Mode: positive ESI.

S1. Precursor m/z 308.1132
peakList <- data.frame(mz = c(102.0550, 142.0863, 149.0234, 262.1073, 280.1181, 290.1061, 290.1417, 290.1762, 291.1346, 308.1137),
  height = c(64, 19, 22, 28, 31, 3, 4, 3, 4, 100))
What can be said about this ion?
Composition C15H18NO6+; not identified further. tR 0.7 min.
Fragment ions: 102.0550 C4H8NO2+; 142.0863 C7H12NO2+; 149.0234 C8H5O3+; 262.1073 C14H16NO4+ (CH2O2 lost); 280.1181 C14H18NO5+ (CO lost); 308.1137 C15H18NO6+ precursor

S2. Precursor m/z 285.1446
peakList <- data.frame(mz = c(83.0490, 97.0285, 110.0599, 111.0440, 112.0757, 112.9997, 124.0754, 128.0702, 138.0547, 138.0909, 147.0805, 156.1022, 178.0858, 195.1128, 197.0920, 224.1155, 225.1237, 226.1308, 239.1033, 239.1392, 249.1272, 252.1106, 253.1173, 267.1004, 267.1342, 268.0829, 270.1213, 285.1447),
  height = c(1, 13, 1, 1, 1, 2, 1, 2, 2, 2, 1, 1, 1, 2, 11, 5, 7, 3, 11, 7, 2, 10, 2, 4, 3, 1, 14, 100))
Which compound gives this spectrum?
Ion C13H21N2O5+, likely [M+H]+ of C13H20N2O5; structure open. tR 0.9 min.
Fragment ions: 83.0490 C5H7O+; 97.0285 C5H5O2+; 110.0599 C6H8NO+; 111.0440 C6H7O2+; 112.0757 C6H10NO+; 124.0754 C7H10NO+; 128.0702 C6H10NO2+; 138.0547 C7H8NO2+; 138.0909 C8H12NO+; 147.0805 C10H11O+; 156.1022 C8H14NO2+; 178.0858 C10H12NO2+; 195.1128 C10H15N2O2+ (C3H6O3 lost); 197.0920 C9H13N2O3+ (C4H8O2 lost); 224.1155 C11H16N2O3+•; 225.1237 C11H17N2O3+ (C2H4O2 lost); 226.1308 C11H18N2O3+•; 239.1033 C11H15N2O4+ (C2H6O lost); 239.1392 C12H19N2O3+ (CH2O2 lost); 252.1106 C12H16N2O4+•; 267.1342 C13H19N2O4+ (H2O lost); 270.1213 C12H18N2O5+•; 285.1447 C13H21N2O5+ precursor
Ranked candidates for C13H20N2O5 [M+H]+: Palythene, CC=CNC1=C(OC)C(=NCC(=O)O)CC(O)(CO)C1, p=31%; none of these, p=69%

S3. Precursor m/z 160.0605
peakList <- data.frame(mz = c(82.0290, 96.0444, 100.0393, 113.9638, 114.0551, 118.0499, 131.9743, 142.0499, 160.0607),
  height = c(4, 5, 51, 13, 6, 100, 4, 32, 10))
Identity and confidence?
Composition C6H10NO4+; not identified further. tR 0.9 min.
Fragment ions: 96.0444 C5H6NO+ (CH2O2 + H2O lost); 100.0393 C4H6NO2+ (C2H4O2 lost); 114.0551 C5H8NO2+ (CH2O2 lost); 118.0499 C4H8NO3+ (C2H2O lost); 142.0499 C6H8NO3+ (H2O lost); 160.0607 C6H10NO4+ precursor

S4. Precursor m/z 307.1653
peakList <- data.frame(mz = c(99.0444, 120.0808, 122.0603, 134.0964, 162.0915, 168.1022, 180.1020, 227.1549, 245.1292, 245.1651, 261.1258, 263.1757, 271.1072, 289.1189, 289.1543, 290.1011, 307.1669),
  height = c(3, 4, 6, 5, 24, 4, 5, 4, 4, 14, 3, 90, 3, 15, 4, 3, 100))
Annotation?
Best ion formula, uncertain: C16H23N2O4+. This ion alone may not settle the call. tR 1.2 min.
Fragment ions: 120.0808 C8H10N+; 122.0603 C7H8NO+; 134.0964 C9H12N+; 162.0915 C10H12NO+; 168.1022 C9H14NO2+; 180.1020 C10H14NO2+; 227.1549 C15H19N2+ (CH4O4 lost); 245.1292 C14H17N2O2+ (C2H6O2 lost); 245.1651 C15H21N2O+ (CH2O3 lost); 263.1757 C15H23N2O2+ (CO2 lost); 289.1543 C16H21N2O3+ (H2O lost); 307.1669 C16H23N2O4+ precursor

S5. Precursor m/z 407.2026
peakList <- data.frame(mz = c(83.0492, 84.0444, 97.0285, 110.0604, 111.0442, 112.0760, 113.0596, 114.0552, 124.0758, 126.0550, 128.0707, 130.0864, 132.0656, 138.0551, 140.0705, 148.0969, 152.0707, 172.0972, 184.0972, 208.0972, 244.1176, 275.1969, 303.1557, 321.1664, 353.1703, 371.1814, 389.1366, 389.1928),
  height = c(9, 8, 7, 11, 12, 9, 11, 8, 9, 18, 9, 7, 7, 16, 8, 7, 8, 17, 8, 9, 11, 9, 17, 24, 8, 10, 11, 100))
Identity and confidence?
Formula only (level 4): C17H30N2O9, [M+H]+. tR 0.9 min.
Fragment ions: 83.0492 C5H7O+; 84.0444 C4H6NO+; 97.0285 C5H5O2+; 110.0604 C6H8NO+; 111.0442 C6H7O2+; 112.0760 C6H10NO+; 113.0596 C6H9O2+; 114.0552 C5H8NO2+; 124.0758 C7H10NO+; 126.0550 C6H8NO2+; 128.0707 C6H10NO2+; 130.0864 C6H12NO2+; 132.0656 C5H10NO3+; 138.0551 C7H8NO2+; 140.0705 C7H10NO2+; 148.0969 C6H14NO3+; 152.0707 C8H10NO2+; 172.0972 C8H14NO3+; 184.0972 C9H14NO3+; 208.0972 C11H14NO3+; 244.1176 C11H18NO5+; 275.1969 C13H27N2O4+; 303.1557 C13H23N2O6+; 321.1664 C13H25N2O7+ (C4H6O2 lost); 353.1703 C17H25N2O6+ (3 H2O lost); 371.1814 C17H27N2O7+ (2 H2O lost); 389.1928 C17H29N2O8+ (H2O lost)

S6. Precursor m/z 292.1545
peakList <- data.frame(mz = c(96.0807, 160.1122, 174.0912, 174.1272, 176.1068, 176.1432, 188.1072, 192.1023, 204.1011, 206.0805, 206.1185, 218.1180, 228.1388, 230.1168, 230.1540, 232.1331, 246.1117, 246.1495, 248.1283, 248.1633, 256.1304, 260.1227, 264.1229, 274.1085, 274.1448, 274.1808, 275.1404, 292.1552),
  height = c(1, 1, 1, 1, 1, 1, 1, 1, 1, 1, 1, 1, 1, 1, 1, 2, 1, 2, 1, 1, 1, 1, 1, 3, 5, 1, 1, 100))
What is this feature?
Composition C16H22NO4+; not identified further. tR 0.7 min.
Fragment ions: 96.0807 C6H10N+; 160.1122 C11H14N+; 174.0912 C11H12NO+; 174.1272 C12H16N+; 176.1068 C11H14NO+; 176.1432 C12H18N+; 188.1072 C12H14NO+; 192.1023 C11H14NO2+; 204.1011 C12H14NO2+ (C4H8O2 lost); 206.0805 C11H12NO3+ (C5H10O lost); 206.1185 C12H16NO2+ (C4H6O2 lost); 218.1180 C13H16NO2+ (C3H6O2 lost); 228.1388 C15H18NO+ (CH2O2 + H2O lost); 230.1168 C14H16NO2+ (C2H6O2 lost); 230.1540 C15H20NO+ (CH2O3 lost); 232.1331 C14H18NO2+ (C2H4O2 lost); 246.1117 C14H16NO3+ (C2H6O lost); 246.1495 C15H20NO2+ (CH2O2 lost); 248.1283 C14H18NO3+ (C2H4O lost); 264.1229 C14H18NO4+ (C2H4 lost); 274.1448 C16H20NO3+ (H2O lost); 292.1552 C16H22NO4+ precursor

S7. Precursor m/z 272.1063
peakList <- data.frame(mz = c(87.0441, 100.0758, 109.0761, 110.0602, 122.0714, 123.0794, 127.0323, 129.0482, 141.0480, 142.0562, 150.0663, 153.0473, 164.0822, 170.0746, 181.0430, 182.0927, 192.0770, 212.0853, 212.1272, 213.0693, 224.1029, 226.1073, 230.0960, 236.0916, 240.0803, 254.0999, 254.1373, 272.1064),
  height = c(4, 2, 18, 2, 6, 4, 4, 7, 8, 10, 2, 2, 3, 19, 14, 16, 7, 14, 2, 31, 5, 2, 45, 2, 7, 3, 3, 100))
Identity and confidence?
Ion C11H18N3O3S+, likely [M+H]+ of C11H17N3O3S; structure open. Likely class: Carboxylic acids and derivatives. tR 1.2 min.
Fragment ions: 87.0441 C4H7O2+; 100.0758 C5H10NO+; 109.0761 C6H9N2+; 110.0602 C6H8NO+; 122.0714 C6H8N3+; 127.0323 C5H7N2S+; 129.0482 C5H9N2S+; 141.0480 C6H9N2S+; 153.0473 C7H9N2S+; 164.0822 C8H10N3O+; 170.0746 C7H12N3S+; 181.0430 C8H9N2OS+ (C3H9NO2 lost); 182.0927 C8H12N3O2+ (C3H6OS lost); 192.0770 C9H10N3O2+ (C2H8OS lost); 212.0853 C9H14N3OS+ (C2H4O2 lost); 213.0693 C9H13N2O2S+ (C2H5NO lost); 224.1029 C10H14N3O3+ (CH4S lost); 230.0960 C9H16N3O2S+ (C2H2O lost); 240.0803 C10H14N3O2S+ (CH4O lost); 272.1064 C11H18N3O3S+ precursor
Ranked candidates for C11H17N3O3S [M+H]+: COC(=O)C(Cc1c(SC)ncn1C)NC(C)=O (in silico), p=11%; none of these, p=89%

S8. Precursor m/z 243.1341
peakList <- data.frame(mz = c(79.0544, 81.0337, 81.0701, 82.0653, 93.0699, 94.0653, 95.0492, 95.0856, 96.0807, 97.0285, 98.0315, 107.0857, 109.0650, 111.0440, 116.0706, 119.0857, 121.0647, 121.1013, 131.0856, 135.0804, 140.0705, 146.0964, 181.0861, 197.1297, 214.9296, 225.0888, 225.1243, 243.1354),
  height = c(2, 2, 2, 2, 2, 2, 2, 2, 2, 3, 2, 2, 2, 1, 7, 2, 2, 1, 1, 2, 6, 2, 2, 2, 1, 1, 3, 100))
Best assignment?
Composition C11H19N2O4+; not identified further. tR 0.8 min.
Fragment ions: 79.0544 C6H7+; 81.0337 C5H5O+; 81.0701 C6H9+; 82.0653 C5H8N+; 93.0699 C7H9+; 94.0653 C6H8N+; 95.0492 C6H7O+; 95.0856 C7H11+; 96.0807 C6H10N+; 97.0285 C5H5O2+; 107.0857 C8H11+; 109.0650 C7H9O+; 111.0440 C6H7O2+; 116.0706 C5H10NO2+; 119.0857 C9H11+; 121.0647 C8H9O+; 121.1013 C9H13+; 131.0856 C10H11+; 135.0804 C9H11O+; 140.0705 C7H10NO2+; 146.0964 C10H12N+ (CH7NO4 lost); 181.0861 C10H13O3+ (CH6N2O lost); 225.1243 C11H17N2O3+ (H2O lost); 243.1354 C11H19N2O4+ precursor

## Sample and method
Source given for the study: environmental samples
Instrument: Q Exactive
Study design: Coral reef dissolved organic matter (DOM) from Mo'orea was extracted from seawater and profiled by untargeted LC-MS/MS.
Setting: coral reef, Mo'orea
Material: seawater DOM (PPL extract)
Method: Q Exactive LC-MS/MS, PPL extract
Data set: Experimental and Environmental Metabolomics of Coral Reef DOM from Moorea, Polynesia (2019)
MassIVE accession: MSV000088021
